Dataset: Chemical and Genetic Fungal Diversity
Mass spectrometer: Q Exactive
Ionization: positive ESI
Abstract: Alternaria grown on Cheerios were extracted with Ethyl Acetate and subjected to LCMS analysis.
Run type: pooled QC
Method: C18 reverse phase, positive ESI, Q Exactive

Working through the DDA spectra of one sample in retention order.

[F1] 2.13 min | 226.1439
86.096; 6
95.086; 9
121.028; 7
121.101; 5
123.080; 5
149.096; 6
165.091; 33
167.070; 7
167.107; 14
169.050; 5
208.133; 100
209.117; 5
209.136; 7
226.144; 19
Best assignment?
C12H20NO3+; most likely C12H19NO3 as [M+H]+. No structure assigned. Estimated probability 0.77.
Assigned peaks: 226.144 precursor | 209.117 C12H17O3+ | 208.133 C12H18NO2+ | 167.107 C10H15O2+ | 167.070 C9H11O3+ | 165.091 C10H13O2+ | 149.096 C10H13O+ | 123.080 C8H11O+ | 121.101 C9H13+ | 121.028 C7H5O2+ | 95.086 C7H11+ | 86.096 C5H12N+

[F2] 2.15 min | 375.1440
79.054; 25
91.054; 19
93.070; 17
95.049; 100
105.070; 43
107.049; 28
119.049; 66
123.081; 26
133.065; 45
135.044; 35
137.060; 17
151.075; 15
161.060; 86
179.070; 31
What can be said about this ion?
Ion formula probably C20H23O7+. Estimated probability 0.81.
Assigned peaks: 179.070 C10H11O3+ | 161.060 C10H9O2+ | 151.075 C9H11O2+ | 137.060 C8H9O2+ | 135.044 C8H7O2+ | 133.065 C9H9O+ | 123.081 C8H11O+ | 119.049 C8H7O+ | 107.049 C7H7O+ | 105.070 C8H9+ | 95.049 C6H7O+ | 93.070 C7H9+ | 91.054 C7H7+ | 79.054 C6H7+

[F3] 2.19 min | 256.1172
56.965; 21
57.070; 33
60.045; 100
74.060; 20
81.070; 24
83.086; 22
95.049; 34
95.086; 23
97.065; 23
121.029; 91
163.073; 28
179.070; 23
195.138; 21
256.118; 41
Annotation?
The ion is C12H18NO5+. Estimated probability 0.96.
Assigned peaks: 256.118 precursor | 179.070 C10H11O3+ | 121.029 C7H5O2+ | 97.065 C6H9O+ | 95.086 C7H11+ | 95.049 C6H7O+ | 83.086 C6H11+ | 81.070 C6H9+ | 74.060 C3H8NO+ | 60.045 C2H6NO+ | 57.070 C4H9+

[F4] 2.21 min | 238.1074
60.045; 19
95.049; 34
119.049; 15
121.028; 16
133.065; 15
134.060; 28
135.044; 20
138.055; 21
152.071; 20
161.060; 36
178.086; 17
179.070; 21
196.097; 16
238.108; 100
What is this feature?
The ion is C12H16NO4+. Estimated probability 0.99.
Assigned peaks: 238.108 precursor | 196.097 C10H14NO3+ | 179.070 C10H11O3+ | 178.086 C10H12NO2+ | 161.060 C10H9O2+ | 152.071 C8H10NO2+ | 138.055 C7H8NO2+ | 135.044 C8H7O2+ | 134.060 C8H8NO+ | 133.065 C9H9O+ | 121.028 C7H5O2+ | 119.049 C8H7O+ | 95.049 C6H7O+ | 60.045 C2H6NO+

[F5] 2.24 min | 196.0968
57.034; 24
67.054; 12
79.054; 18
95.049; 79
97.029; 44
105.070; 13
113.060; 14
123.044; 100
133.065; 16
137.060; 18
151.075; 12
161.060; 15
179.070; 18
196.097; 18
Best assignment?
The ion is C10H14NO3+. Estimated probability 0.99.
Assigned peaks: 196.097 precursor | 179.070 C10H11O3+ | 161.060 C10H9O2+ | 151.075 C9H11O2+ | 137.060 C8H9O2+ | 133.065 C9H9O+ | 123.044 C7H7O2+ | 113.060 C6H9O2+ | 105.070 C8H9+ | 97.029 C5H5O2+ | 95.049 C6H7O+ | 79.054 C6H7+ | 67.054 C5H7+ | 57.034 C3H5O+
